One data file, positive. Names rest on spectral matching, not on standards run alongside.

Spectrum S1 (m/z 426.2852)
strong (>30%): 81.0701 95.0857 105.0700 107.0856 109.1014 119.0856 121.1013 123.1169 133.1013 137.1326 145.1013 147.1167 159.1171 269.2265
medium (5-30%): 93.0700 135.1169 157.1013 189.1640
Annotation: Likely formula C23H36O6 ([M+NH4]+, ion C23H40NO6+). Confidence 0.95. Retention 4.4 min.
Assigned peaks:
  m/z 81.0701 C6H9+
  m/z 93.0700 C7H9+
  m/z 95.0857 C7H11+
  m/z 105.0700 C8H9+
  m/z 107.0856 C8H11+
  m/z 109.1014 C8H13+
  m/z 119.0856 C9H11+
  m/z 121.1013 C9H13+
  m/z 123.1169 C9H15+
  m/z 133.1013 C10H13+
  m/z 135.1169 C10H15+
  m/z 137.1326 C10H17+
  m/z 145.1013 C11H13+
  m/z 147.1167 C11H15+
  m/z 157.1013 C12H13+
  m/z 159.1171 C12H15+
  m/z 189.1640 C14H21+
  m/z 269.2265 C20H29+

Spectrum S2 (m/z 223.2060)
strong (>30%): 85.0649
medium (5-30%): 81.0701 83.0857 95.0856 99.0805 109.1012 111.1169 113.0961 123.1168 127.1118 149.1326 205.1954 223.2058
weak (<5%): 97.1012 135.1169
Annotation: Composition C15H27O+; not identified further. Confidence 1.00. Retention 4.4 min.
Assigned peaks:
  m/z 81.0701 C6H9+
  m/z 83.0857 C6H11+
  m/z 85.0649 C5H9O+
  m/z 95.0856 C7H11+
  m/z 97.1012 C7H13+
  m/z 99.0805 C6H11O+
  m/z 109.1012 C8H13+
  m/z 111.1169 C8H15+
  m/z 113.0961 C7H13O+
  m/z 123.1168 C9H15+
  m/z 127.1118 C8H15O+ (C7H12 lost)
  m/z 135.1169 C10H15+ (C5H12O lost)
  m/z 149.1326 C11H17+ (C4H10O lost)
  m/z 205.1954 C15H25+ (H2O lost)
  m/z 223.2058 C15H27O+ precursor

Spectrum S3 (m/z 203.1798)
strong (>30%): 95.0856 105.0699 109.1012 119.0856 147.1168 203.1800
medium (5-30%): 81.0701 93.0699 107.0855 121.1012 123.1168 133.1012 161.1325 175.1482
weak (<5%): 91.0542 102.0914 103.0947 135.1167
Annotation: Composition C15H23+; not identified further. Confidence 1.00. Retention 4.5 min.
Assigned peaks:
  m/z 81.0701 C6H9+
  m/z 91.0542 C7H7+
  m/z 93.0699 C7H9+
  m/z 95.0856 C7H11+
  m/z 105.0699 C8H9+ (C7H14 lost)
  m/z 107.0855 C8H11+ (C7H12 lost)
  m/z 109.1012 C8H13+ (C7H10 lost)
  m/z 119.0856 C9H11+ (C6H12 lost)
  m/z 121.1012 C9H13+ (C6H10 lost)
  m/z 123.1168 C9H15+ (C6H8 lost)
  m/z 133.1012 C10H13+ (C5H10 lost)
  m/z 135.1167 C10H15+ (C5H8 lost)
  m/z 147.1168 C11H15+ (C4H8 lost)
  m/z 161.1325 C12H17+ (C3H6 lost)
  m/z 175.1482 C13H19+ (C2H4 lost)
  m/z 203.1800 C15H23+ precursor

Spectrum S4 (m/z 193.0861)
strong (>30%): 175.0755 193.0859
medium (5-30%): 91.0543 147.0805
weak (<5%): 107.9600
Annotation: Likely formula C11H12O3 ([M+H]+, ion C11H13O3+). Confidence 0.99. Retention 4.5 min.
Assigned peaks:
  m/z 91.0543 C7H7+
  m/z 147.0805 C10H11O+ (CH2O2 lost)
  m/z 175.0755 C11H11O2+ (H2O lost)
  m/z 193.0859 C11H13O3+ precursor
Candidates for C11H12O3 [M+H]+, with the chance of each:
  5-Methylmellein, Cc1ccc(O)c2c1CC(C)OC2=O 13%
  8-methoxy-3-methyl-3,4-dihydro-1H-2-benzopyran-1-one, COc1cccc2c1C(=O)OC(C)C2 13%
  8-hydroxy-3,7-dimethyl-3,4-dihydroisochromen-1-one, Cc1ccc2c(c1O)C(=O)OC(C)C2 5%
  8-hydroxy-3,6-dimethyl-3,4-dihydroisochromen-1-one, Cc1cc(O)c2c(c1)CC(C)OC2=O 5%
  other 64%

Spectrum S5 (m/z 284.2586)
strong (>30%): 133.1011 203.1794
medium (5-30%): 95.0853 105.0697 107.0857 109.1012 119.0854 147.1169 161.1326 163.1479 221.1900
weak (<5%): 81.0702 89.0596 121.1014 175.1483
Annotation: Likely formula C17H30O2 ([M+NH4]+, ion C17H34NO2+). Likely class: Prenol lipids. Confidence 0.94. Retention 4.5 min.
Assigned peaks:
  m/z 81.0702 C6H9+
  m/z 95.0853 C7H11+
  m/z 105.0697 C8H9+
  m/z 107.0857 C8H11+
  m/z 109.1012 C8H13+
  m/z 119.0854 C9H11+
  m/z 121.1014 C9H13+
  m/z 133.1011 C10H13+
  m/z 147.1169 C11H15+
  m/z 203.1794 C15H23+ (C2H11NO2 lost)
  m/z 221.1900 C15H25O+ (C2H9NO lost)
Candidates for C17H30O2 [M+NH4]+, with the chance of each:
  CCOC1(C)CCC2C1C=C(C(C)C)CCC2(C)O 7%
  CCOC1(C)CCC2C1C1C(CCC2(C)O)C1(C)C 6%
  other 87%

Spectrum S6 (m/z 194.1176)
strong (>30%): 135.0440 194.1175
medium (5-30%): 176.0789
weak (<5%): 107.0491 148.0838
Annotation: Composition C11H16NO2+; not identified further. Confidence 0.97. Retention 4.5 min.
Assigned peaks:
  m/z 107.0491 C7H7O+ (C4H9NO lost)
  m/z 135.0440 C8H7O2+ (C3H9N lost)
  m/z 194.1175 C11H16NO2+ precursor

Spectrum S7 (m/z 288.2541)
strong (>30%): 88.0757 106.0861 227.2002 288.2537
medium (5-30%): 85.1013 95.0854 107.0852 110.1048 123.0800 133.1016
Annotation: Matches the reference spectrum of Lauryl diethanolamide. Formula C16H33NO3, ion [M+H]+, structure CCCCCCCCCCCC(=O)N(CCO)CCO. Chain, branch and double-bond positions are not determined. Retention 4.6 min.
Assigned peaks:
  m/z 85.1013 C6H13+
  m/z 88.0757 C4H10NO+
  m/z 95.0854 C7H11+
  m/z 106.0861 C4H12NO2+
  m/z 227.2002 C14H27O2+ (C2H7NO lost)
  m/z 288.2537 C16H34NO3+ precursor

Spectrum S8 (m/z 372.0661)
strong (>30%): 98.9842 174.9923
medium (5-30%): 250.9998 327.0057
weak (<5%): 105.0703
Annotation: Unknown. Retention 4.6 min.

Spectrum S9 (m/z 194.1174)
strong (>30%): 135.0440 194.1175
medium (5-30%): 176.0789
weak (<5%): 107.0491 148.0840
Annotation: Composition C11H16NO2+; not identified further. Confidence 0.93. Retention 4.6 min.
Assigned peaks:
  m/z 107.0491 C7H7O+ (C4H9NO lost)
  m/z 135.0440 C8H7O2+ (C3H9N lost)
  m/z 194.1175 C11H16NO2+ precursor

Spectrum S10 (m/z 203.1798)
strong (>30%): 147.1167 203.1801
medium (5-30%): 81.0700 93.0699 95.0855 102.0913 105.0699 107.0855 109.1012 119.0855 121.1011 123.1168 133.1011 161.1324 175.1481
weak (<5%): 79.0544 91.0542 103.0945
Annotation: Composition C15H23+; not identified further. Confidence 1.00. Retention 4.6 min.
Assigned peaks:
  m/z 79.0544 C6H7+
  m/z 81.0700 C6H9+
  m/z 91.0542 C7H7+
  m/z 93.0699 C7H9+
  m/z 95.0855 C7H11+
  m/z 105.0699 C8H9+ (C7H14 lost)
  m/z 107.0855 C8H11+ (C7H12 lost)
  m/z 109.1012 C8H13+ (C7H10 lost)
  m/z 119.0855 C9H11+ (C6H12 lost)
  m/z 121.1011 C9H13+ (C6H10 lost)
  m/z 123.1168 C9H15+ (C6H8 lost)
  m/z 133.1011 C10H13+ (C5H10 lost)
  m/z 147.1167 C11H15+ (C4H8 lost)
  m/z 161.1324 C12H17+ (C3H6 lost)
  m/z 175.1481 C13H19+ (C2H4 lost)
  m/z 203.1801 C15H23+ precursor

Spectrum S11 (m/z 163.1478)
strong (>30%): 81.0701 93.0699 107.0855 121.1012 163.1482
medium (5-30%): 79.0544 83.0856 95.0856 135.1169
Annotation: Composition C12H19+; not identified further. Confidence 1.00. Retention 4.7 min.
Assigned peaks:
  m/z 79.0544 C6H7+ (C6H12 lost)
  m/z 81.0701 C6H9+ (C6H10 lost)
  m/z 83.0856 C6H11+ (C6H8 lost)
  m/z 93.0699 C7H9+ (C5H10 lost)
  m/z 95.0856 C7H11+ (C5H8 lost)
  m/z 107.0855 C8H11+ (C4H8 lost)
  m/z 121.1012 C9H13+ (C3H6 lost)
  m/z 135.1169 C10H15+ (C2H4 lost)
  m/z 163.1482 C12H19+ precursor

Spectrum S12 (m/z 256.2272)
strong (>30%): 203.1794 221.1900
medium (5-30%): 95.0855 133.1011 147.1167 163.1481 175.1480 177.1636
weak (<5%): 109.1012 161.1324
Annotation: Likely formula C15H26O2 ([M+NH4]+, ion C15H30NO2+). Confidence 0.97. Retention 4.7 min.
Assigned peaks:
  m/z 95.0855 C7H11+
  m/z 109.1012 C8H13+
  m/z 133.1011 C10H13+
  m/z 161.1324 C12H17+ (C3H13NO2 lost)
  m/z 163.1481 C12H19+ (C3H11NO2 lost)
  m/z 175.1480 C13H19+ (C2H11NO2 lost)
  m/z 177.1636 C13H21+ (C2H9NO2 lost)
  m/z 203.1794 C15H23+ (2 H2O + NH3 lost)
  m/z 221.1900 C15H25O+ (H2O + NH3 lost)

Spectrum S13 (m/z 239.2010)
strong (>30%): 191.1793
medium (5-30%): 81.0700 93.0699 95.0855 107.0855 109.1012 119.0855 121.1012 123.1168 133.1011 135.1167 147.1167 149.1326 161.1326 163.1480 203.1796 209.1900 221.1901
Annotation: Likely formula C15H26O2 ([M+H]+, ion C15H27O2+). Confidence 0.75. Retention 4.7 min.
Assigned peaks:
  m/z 81.0700 C6H9+
  m/z 93.0699 C7H9+
  m/z 95.0855 C7H11+
  m/z 107.0855 C8H11+
  m/z 109.1012 C8H13+
  m/z 119.0855 C9H11+
  m/z 121.1012 C9H13+
  m/z 123.1168 C9H15+
  m/z 135.1167 C10H15+
  m/z 149.1326 C11H17+ (C4H10O2 lost)
  m/z 161.1326 C12H17+ (C3H10O2 lost)
  m/z 163.1480 C12H19+ (C3H8O2 lost)
  m/z 191.1793 C14H23+ (CH4O2 lost)
  m/z 203.1796 C15H23+ (2 H2O lost)
  m/z 209.1900 C14H25O+ (CH2O lost)
  m/z 221.1901 C15H25O+ (H2O lost)

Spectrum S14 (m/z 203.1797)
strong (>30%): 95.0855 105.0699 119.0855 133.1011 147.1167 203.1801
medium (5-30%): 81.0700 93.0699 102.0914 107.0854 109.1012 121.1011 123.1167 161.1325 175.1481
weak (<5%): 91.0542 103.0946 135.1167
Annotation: Composition C15H23+; not identified further. Confidence 1.00. May be an in-source fragment of S12. Retention 4.7 min.
Assigned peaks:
  m/z 81.0700 C6H9+
  m/z 91.0542 C7H7+
  m/z 93.0699 C7H9+
  m/z 95.0855 C7H11+
  m/z 105.0699 C8H9+ (C7H14 lost)
  m/z 107.0854 C8H11+ (C7H12 lost)
  m/z 109.1012 C8H13+ (C7H10 lost)
  m/z 119.0855 C9H11+ (C6H12 lost)
  m/z 121.1011 C9H13+ (C6H10 lost)
  m/z 123.1167 C9H15+ (C6H8 lost)
  m/z 133.1011 C10H13+ (C5H10 lost)
  m/z 135.1167 C10H15+ (C5H8 lost)
  m/z 147.1167 C11H15+ (C4H8 lost)
  m/z 161.1325 C12H17+ (C3H6 lost)
  m/z 175.1481 C13H19+ (C2H4 lost)
  m/z 203.1801 C15H23+ precursor

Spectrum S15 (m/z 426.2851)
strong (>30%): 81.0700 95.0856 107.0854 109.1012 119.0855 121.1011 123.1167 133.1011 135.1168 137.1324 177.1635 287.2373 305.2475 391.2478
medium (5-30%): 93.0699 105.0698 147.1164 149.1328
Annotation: Likely formula C23H36O6 ([M+NH4]+, ion C23H40NO6+). Likely class: Prenol lipids. Confidence 0.97. Retention 4.8 min.
Assigned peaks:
  m/z 81.0700 C6H9+
  m/z 93.0699 C7H9+
  m/z 95.0856 C7H11+
  m/z 105.0698 C8H9+
  m/z 107.0854 C8H11+
  m/z 109.1012 C8H13+
  m/z 119.0855 C9H11+
  m/z 121.1011 C9H13+
  m/z 123.1167 C9H15+
  m/z 133.1011 C10H13+
  m/z 135.1168 C10H15+
  m/z 137.1324 C10H17+
  m/z 147.1164 C11H15+
  m/z 149.1328 C11H17+
  m/z 177.1635 C13H21+
  m/z 287.2373 C20H31O+
  m/z 305.2475 C20H33O2+
  m/z 391.2478 C23H35O5+ (H2O + NH3 lost)

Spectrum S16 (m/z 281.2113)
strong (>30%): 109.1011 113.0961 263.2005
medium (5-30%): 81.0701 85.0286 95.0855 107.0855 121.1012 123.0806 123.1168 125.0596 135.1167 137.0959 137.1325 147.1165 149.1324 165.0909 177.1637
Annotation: Composition C17H29O3+; not identified further. Confidence 0.99. Retention 4.8 min.
Assigned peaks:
  m/z 81.0701 C6H9+
  m/z 85.0286 C4H5O2+
  m/z 95.0855 C7H11+
  m/z 107.0855 C8H11+
  m/z 109.1011 C8H13+
  m/z 113.0961 C7H13O+
  m/z 121.1012 C9H13+
  m/z 123.0806 C8H11O+
  m/z 123.1168 C9H15+
  m/z 125.0596 C7H9O2+
  m/z 135.1167 C10H15+
  m/z 137.0959 C9H13O+
  m/z 137.1325 C10H17+
  m/z 147.1165 C11H15+
  m/z 149.1324 C11H17+
  m/z 165.0909 C10H13O2+
  m/z 177.1637 C13H21+
  m/z 263.2005 C17H27O2+ (H2O lost)

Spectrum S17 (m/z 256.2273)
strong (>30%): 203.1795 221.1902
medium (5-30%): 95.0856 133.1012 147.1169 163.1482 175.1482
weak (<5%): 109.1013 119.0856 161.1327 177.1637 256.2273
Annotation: Composition C15H30NO2+; not identified further. Confidence 1.00. Retention 4.8 min.
Assigned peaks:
  m/z 95.0856 C7H11+
  m/z 109.1013 C8H13+
  m/z 119.0856 C9H11+
  m/z 133.1012 C10H13+
  m/z 161.1327 C12H17+ (C3H13NO2 lost)
  m/z 163.1482 C12H19+ (C3H11NO2 lost)
  m/z 175.1482 C13H19+ (C2H11NO2 lost)
  m/z 177.1637 C13H21+ (C2H9NO2 lost)
  m/z 203.1795 C15H23+ (2 H2O + NH3 lost)
  m/z 221.1902 C15H25O+ (H2O + NH3 lost)
  m/z 256.2273 C15H30NO2+ precursor

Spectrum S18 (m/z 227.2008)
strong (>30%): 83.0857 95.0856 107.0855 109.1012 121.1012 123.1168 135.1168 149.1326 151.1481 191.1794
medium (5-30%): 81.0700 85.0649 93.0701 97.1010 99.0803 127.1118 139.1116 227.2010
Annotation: Composition C14H27O2+; not identified further. Confidence 1.00. Retention 4.8 min.
Assigned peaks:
  m/z 81.0700 C6H9+
  m/z 83.0857 C6H11+
  m/z 85.0649 C5H9O+
  m/z 93.0701 C7H9+
  m/z 95.0856 C7H11+
  m/z 97.1010 C7H13+
  m/z 99.0803 C6H11O+
  m/z 107.0855 C8H11+
  m/z 109.1012 C8H13+
  m/z 121.1012 C9H13+
  m/z 123.1168 C9H15+
  m/z 127.1118 C8H15O+
  m/z 139.1116 C9H15O+ (C5H12O lost)
  m/z 149.1326 C11H17+ (C3H10O2 lost)
  m/z 151.1481 C11H19+ (C3H8O2 lost)
  m/z 191.1794 C14H23+ (2 H2O lost)
  m/z 227.2010 C14H27O2+ precursor

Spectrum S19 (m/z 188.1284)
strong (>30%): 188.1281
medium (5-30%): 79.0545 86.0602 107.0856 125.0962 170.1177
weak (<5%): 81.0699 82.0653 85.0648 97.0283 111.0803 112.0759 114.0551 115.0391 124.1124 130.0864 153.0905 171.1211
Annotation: Composition C9H18NO3+; not identified further. Confidence 0.99. Retention 4.9 min.
Assigned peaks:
  m/z 79.0545 C6H7+
  m/z 81.0699 C6H9+
  m/z 82.0653 C5H8N+
  m/z 85.0648 C5H9O+
  m/z 86.0602 C4H8NO+
  m/z 97.0283 C5H5O2+ (C4H13NO lost)
  m/z 107.0856 C8H11+ (CH7NO3 lost)
  m/z 111.0803 C7H11O+ (C2H7NO2 lost)
  m/z 112.0759 C6H10NO+ (C3H8O2 lost)
  m/z 114.0551 C5H8NO2+ (C4H10O lost)
  m/z 115.0391 C5H7O3+ (C4H11N lost)
  m/z 124.1124 C8H14N+ (CH2O2 + H2O lost)
  m/z 125.0962 C8H13O+ (CH5NO2 lost)
  m/z 130.0864 C6H12NO2+ (C3H6O lost)
  m/z 153.0905 C9H13O2+ (H2O + NH3 lost)
  m/z 170.1177 C9H16NO2+ (H2O lost)
  m/z 188.1281 C9H18NO3+ precursor

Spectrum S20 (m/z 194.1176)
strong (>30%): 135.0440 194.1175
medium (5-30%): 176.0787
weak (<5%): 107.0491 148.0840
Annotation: Composition C11H16NO2+; not identified further. Confidence 0.97. Retention 4.9 min.
Assigned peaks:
  m/z 107.0491 C7H7O+ (C4H9NO lost)
  m/z 135.0440 C8H7O2+ (C3H9N lost)
  m/z 194.1175 C11H16NO2+ precursor

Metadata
Species: Eutypa lata
Mass spectrometer: Q Exactive
Preparation in this study: Fungal culture extracts analysed by LC-MS on a Q Exactive.
Treatment: iron added
Extract: culture extract
Data set: Fungal siderophores with iron-addition
